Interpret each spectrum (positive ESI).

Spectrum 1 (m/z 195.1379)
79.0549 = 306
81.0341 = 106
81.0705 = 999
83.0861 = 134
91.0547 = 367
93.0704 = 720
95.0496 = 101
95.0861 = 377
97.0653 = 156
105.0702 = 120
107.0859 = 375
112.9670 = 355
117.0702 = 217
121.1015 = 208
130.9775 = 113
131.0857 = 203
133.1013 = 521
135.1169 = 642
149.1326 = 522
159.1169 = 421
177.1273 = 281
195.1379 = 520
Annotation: The ion is C12H19O2+. Confidence 1.00. RT = 4.9 min.
Fragment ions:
- m/z 79.0549 C6H7+
- m/z 81.0341 C5H5O+
- m/z 81.0705 C6H9+
- m/z 83.0861 C6H11+
- m/z 91.0547 C7H7+
- m/z 93.0704 C7H9+
- m/z 95.0496 C6H7O+
- m/z 95.0861 C7H11+
- m/z 97.0653 C6H9O+
- m/z 105.0702 C8H9+
- m/z 107.0859 C8H11+
- m/z 117.0702 C9H9+
- m/z 131.0857 C10H11+
- m/z 149.1326 C11H17+
- m/z 159.1169 C12H15+
- m/z 177.1273 C12H17O+
- m/z 195.1379 C12H19O2+ precursor

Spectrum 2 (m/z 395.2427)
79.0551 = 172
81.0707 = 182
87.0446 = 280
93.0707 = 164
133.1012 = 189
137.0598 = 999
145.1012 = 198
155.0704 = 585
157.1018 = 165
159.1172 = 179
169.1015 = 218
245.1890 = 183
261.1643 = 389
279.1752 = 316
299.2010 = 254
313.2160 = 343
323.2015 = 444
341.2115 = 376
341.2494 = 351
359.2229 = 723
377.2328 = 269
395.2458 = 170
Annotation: The ion is C22H35O6+. Confidence 1.00. RT = 4.9 min.
Fragment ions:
- m/z 79.0551 C6H7+
- m/z 81.0707 C6H9+
- m/z 87.0446 C4H7O2+
- m/z 93.0707 C7H9+
- m/z 137.0598 C8H9O2+
- m/z 145.1012 C11H13+
- m/z 155.0704 C8H11O3+
- m/z 157.1018 C12H13+
- m/z 159.1172 C12H15+
- m/z 169.1015 C13H13+
- m/z 261.1643 C20H21+
- m/z 279.1752 C20H23O+
- m/z 299.2010 C20H27O2+
- m/z 313.2160 C21H29O2+
- m/z 323.2015 C22H27O2+
- m/z 341.2115 C22H29O3+
- m/z 359.2229 C22H31O4+
- m/z 377.2328 C22H33O5+
- m/z 395.2458 C22H35O6+ precursor

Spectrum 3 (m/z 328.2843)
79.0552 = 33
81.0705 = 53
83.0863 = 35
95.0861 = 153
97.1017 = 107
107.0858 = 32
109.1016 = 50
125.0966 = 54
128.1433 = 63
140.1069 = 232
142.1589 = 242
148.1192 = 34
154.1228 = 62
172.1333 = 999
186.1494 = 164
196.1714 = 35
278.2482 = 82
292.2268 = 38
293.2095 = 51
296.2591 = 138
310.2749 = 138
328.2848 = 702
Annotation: The ion is C19H38NO3+. Confidence 0.99. RT = 5.0 min.
Fragment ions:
- m/z 81.0705 C6H9+
- m/z 95.0861 C7H11+
- m/z 97.1017 C7H13+
- m/z 109.1016 C8H13+
- m/z 125.0966 C8H13O+
- m/z 128.1433 C8H18N+
- m/z 140.1069 C8H14NO+
- m/z 142.1589 C9H20N+
- m/z 154.1228 C9H16NO+
- m/z 172.1333 C9H18NO2+
- m/z 186.1494 C10H20NO2+
- m/z 278.2482 C18H32NO+
- m/z 296.2591 C18H34NO2+
- m/z 310.2749 C19H36NO2+
- m/z 328.2848 C19H38NO3+ precursor

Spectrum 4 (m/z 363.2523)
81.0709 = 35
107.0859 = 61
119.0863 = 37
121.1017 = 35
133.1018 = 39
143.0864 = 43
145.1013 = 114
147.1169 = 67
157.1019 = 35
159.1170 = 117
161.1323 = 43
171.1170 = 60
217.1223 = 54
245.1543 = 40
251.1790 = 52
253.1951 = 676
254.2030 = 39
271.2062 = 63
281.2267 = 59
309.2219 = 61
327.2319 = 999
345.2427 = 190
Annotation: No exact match. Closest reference: cholic acid, CC(CCC(=O)O)C1CCC2C3C(O)CC4CC(O)CCC4(C)C3CC(O)C12C ([M+H-H2O]+ 391.2843), shifted by -28.0313 (-C2H4). Ion formula C22H35O4+. The link is tentative. RT = 4.9 min.
Fragment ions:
- m/z 81.0709 C6H9+
- m/z 107.0859 C8H11+
- m/z 119.0863 C9H11+
- m/z 143.0864 C11H11+
- m/z 145.1013 C11H13+
- m/z 157.1019 C12H13+
- m/z 159.1170 C12H15+
- m/z 161.1323 C12H17+
- m/z 171.1170 C13H15+
- m/z 217.1223 C14H17O2+
- m/z 245.1543 C16H21O2+
- m/z 281.2267 C21H29+
- m/z 309.2219 C22H29O+
- m/z 327.2319 C22H31O2+
- m/z 345.2427 C22H33O3+

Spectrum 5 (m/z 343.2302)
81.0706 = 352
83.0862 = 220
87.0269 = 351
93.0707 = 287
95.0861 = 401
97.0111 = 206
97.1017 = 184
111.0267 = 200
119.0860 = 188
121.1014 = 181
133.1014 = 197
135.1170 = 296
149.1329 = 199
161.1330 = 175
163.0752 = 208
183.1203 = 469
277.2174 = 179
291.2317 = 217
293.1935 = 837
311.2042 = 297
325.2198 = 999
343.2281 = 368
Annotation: Level 4: C19H35O3S+. RT = 6.4 min.
Fragment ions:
- m/z 81.0706 C6H9+
- m/z 83.0862 C6H11+
- m/z 87.0269 C4H7S+
- m/z 93.0707 C7H9+
- m/z 95.0861 C7H11+
- m/z 97.0111 C5H5S+
- m/z 97.1017 C7H13+
- m/z 111.0267 C6H7S+
- m/z 119.0860 C9H11+
- m/z 149.1329 C11H17+
- m/z 161.1330 C12H17+
- m/z 163.0752 C10H11O2+
- m/z 183.1203 C11H19S+
- m/z 277.2174 C18H29O2+
- m/z 291.2317 C19H31O2+
- m/z 293.1935 C18H29OS+
- m/z 311.2042 C18H31O2S+
- m/z 325.2198 C19H33O2S+
- m/z 343.2281 C19H35O3S+ precursor

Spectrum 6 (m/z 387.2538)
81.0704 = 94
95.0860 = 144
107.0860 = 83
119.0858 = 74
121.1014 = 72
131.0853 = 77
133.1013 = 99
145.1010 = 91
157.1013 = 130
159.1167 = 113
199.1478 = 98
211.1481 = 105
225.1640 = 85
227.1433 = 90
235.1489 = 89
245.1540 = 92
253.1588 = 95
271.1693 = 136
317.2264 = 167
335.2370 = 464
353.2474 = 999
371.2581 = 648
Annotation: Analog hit: 1beta-Hydroxycholic acid | CC(CCC(=O)O)C1CCC2C3C(O)CC4CC(O)CC(O)C4(C)C3CC(O)C12C | [M+H-2H2O]+ | delta -2.0157 | -H2. That gives C24H35O4+. The formula is firmer than the structure. RT = 5.0 min.
Fragment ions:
- m/z 107.0860 C8H11+
- m/z 119.0858 C9H11+
- m/z 131.0853 C10H11+
- m/z 145.1010 C11H13+
- m/z 157.1013 C12H13+
- m/z 159.1167 C12H15+
- m/z 199.1478 C15H19+
- m/z 211.1481 C16H19+
- m/z 225.1640 C17H21+
- m/z 227.1433 C16H19O+
- m/z 245.1540 C16H21O2+
- m/z 253.1588 C18H21O+
- m/z 271.1693 C18H23O2+

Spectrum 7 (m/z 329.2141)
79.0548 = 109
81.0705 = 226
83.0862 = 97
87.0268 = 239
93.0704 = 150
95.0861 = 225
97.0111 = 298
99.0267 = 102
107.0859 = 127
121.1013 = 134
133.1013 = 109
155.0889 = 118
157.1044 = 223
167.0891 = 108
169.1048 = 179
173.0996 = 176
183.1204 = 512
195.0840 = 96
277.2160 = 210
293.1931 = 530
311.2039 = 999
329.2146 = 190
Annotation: The ion is C18H33O3S+. Confidence 0.91. RT = 5.9 min.
Fragment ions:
- m/z 79.0548 C6H7+
- m/z 81.0705 C6H9+
- m/z 83.0862 C6H11+
- m/z 87.0268 C4H7S+
- m/z 93.0704 C7H9+
- m/z 95.0861 C7H11+
- m/z 97.0111 C5H5S+
- m/z 99.0267 C5H7S+
- m/z 107.0859 C8H11+
- m/z 155.0889 C9H15S+
- m/z 157.1044 C9H17S+
- m/z 167.0891 C10H15S+
- m/z 169.1048 C10H17S+
- m/z 173.0996 C9H17OS+
- m/z 183.1204 C11H19S+
- m/z 277.2160 C18H29O2+
- m/z 293.1931 C18H29OS+
- m/z 311.2039 C18H31O2S+
- m/z 329.2146 C18H33O3S+ precursor

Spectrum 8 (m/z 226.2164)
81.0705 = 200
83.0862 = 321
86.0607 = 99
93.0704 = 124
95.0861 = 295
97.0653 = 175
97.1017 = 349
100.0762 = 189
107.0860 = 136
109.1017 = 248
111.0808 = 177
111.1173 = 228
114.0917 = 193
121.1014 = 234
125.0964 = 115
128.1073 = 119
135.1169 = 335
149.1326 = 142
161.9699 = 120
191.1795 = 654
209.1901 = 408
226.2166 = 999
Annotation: The ion is C14H28NO+. Class: Fatty Acyls. Confidence 1.00. RT = 6.2 min.
Fragment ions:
- m/z 81.0705 C6H9+
- m/z 83.0862 C6H11+
- m/z 86.0607 C4H8NO+
- m/z 93.0704 C7H9+
- m/z 95.0861 C7H11+
- m/z 97.0653 C6H9O+
- m/z 97.1017 C7H13+
- m/z 100.0762 C5H10NO+
- m/z 107.0860 C8H11+
- m/z 109.1017 C8H13+
- m/z 111.0808 C7H11O+
- m/z 111.1173 C8H15+
- m/z 114.0917 C6H12NO+
- m/z 125.0964 C8H13O+
- m/z 128.1073 C7H14NO+
- m/z 149.1326 C11H17+
- m/z 191.1795 C14H23+
- m/z 209.1901 C14H25O+
- m/z 226.2166 C14H28NO+ precursor

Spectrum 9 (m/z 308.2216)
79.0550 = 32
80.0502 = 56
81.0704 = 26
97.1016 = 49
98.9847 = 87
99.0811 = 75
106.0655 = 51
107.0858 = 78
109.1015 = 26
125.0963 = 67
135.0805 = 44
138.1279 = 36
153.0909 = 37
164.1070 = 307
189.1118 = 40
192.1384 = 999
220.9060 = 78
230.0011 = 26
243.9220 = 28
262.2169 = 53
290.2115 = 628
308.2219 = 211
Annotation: Ion C18H30NO3+, likely [M+H]+ of C18H29NO3; structure open. Confidence 0.96. RT = 6.1 min.
Chance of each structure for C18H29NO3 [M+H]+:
- CCCCCc1ccc(C(=O)CCCCCCCC(=O)O)[nH]1 (in silico), p=0.18
- other, p=0.82
Fragment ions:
- m/z 80.0502 C5H6N+
- m/z 97.1016 C7H13+
- m/z 99.0811 C6H11O+
- m/z 106.0655 C7H8N+
- m/z 107.0858 C8H11+
- m/z 125.0963 C8H13O+
- m/z 135.0805 C9H11O+
- m/z 164.1070 C10H14NO+
- m/z 192.1384 C12H18NO+
- m/z 262.2169 C17H28NO+
- m/z 290.2115 C18H28NO2+
- m/z 308.2219 C18H30NO3+ precursor

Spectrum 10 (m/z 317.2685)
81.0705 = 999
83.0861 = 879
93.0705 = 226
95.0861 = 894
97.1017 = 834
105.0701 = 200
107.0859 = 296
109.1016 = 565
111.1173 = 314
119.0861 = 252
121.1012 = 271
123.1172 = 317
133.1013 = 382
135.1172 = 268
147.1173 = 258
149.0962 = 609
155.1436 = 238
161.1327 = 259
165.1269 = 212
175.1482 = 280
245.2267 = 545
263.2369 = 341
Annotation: Ion C18H37O4+, likely [M+H]+ of C18H36O4; structure open. Class: Fatty Acyls. Confidence 0.98. RT = 6.0 min.
Fragment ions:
- m/z 81.0705 C6H9+
- m/z 83.0861 C6H11+
- m/z 93.0705 C7H9+
- m/z 95.0861 C7H11+
- m/z 97.1017 C7H13+
- m/z 105.0701 C8H9+
- m/z 107.0859 C8H11+
- m/z 109.1016 C8H13+
- m/z 111.1173 C8H15+
- m/z 119.0861 C9H11+
- m/z 123.1172 C9H15+
- m/z 149.0962 C10H13O+
- m/z 155.1436 C10H19O+
- m/z 161.1327 C12H17+
- m/z 165.1269 C11H17O+
- m/z 245.2267 C18H29+
- m/z 263.2369 C18H31O+

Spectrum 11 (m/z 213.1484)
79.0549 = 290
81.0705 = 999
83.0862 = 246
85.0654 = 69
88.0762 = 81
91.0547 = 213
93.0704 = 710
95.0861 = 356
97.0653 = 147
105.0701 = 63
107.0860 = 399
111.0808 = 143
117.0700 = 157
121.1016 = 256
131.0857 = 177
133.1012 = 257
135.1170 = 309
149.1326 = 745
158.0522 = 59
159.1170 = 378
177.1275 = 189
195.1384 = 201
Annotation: The ion is C12H21O3+. Confidence 1.00. RT = 4.9 min.
Fragment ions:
- m/z 79.0549 C6H7+
- m/z 81.0705 C6H9+
- m/z 83.0862 C6H11+
- m/z 85.0654 C5H9O+
- m/z 91.0547 C7H7+
- m/z 93.0704 C7H9+
- m/z 95.0861 C7H11+
- m/z 97.0653 C6H9O+
- m/z 105.0701 C8H9+
- m/z 107.0860 C8H11+
- m/z 111.0808 C7H11O+
- m/z 117.0700 C9H9+
- m/z 131.0857 C10H11+
- m/z 149.1326 C11H17+
- m/z 159.1170 C12H15+
- m/z 177.1275 C12H17O+
- m/z 195.1384 C12H19O2+

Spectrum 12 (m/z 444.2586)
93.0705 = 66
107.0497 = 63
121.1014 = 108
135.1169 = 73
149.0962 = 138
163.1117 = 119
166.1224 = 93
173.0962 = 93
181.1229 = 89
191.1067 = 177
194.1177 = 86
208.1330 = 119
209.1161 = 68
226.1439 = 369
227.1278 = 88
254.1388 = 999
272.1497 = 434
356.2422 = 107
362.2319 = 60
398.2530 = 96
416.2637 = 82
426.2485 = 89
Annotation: Ion C22H38NO8+, likely [M+H]+ of C22H37NO8; structure open. Confidence 0.75. RT = 5.0 min.
Fragment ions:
- m/z 93.0705 C7H9+
- m/z 107.0497 C7H7O+
- m/z 149.0962 C10H13O+
- m/z 163.1117 C11H15O+
- m/z 166.1224 C10H16NO+
- m/z 173.0962 C12H13O+
- m/z 181.1229 C11H17O2+
- m/z 191.1067 C12H15O2+
- m/z 194.1177 C11H16NO2+
- m/z 208.1330 C12H18NO2+
- m/z 226.1439 C12H20NO3+
- m/z 227.1278 C12H19O4+
- m/z 254.1388 C13H20NO4+
- m/z 272.1497 C13H22NO5+
- m/z 426.2485 C22H36NO7+

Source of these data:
Organism or sample type: Mus musculus
Acquired on: Q Exactive
Sample metadata: method: C18 reverse phase, ESI positive, Q Exactive, microflow; extract: methanol-water (4:1); material: feces
Project: 09182020 Mouse diet study microflow
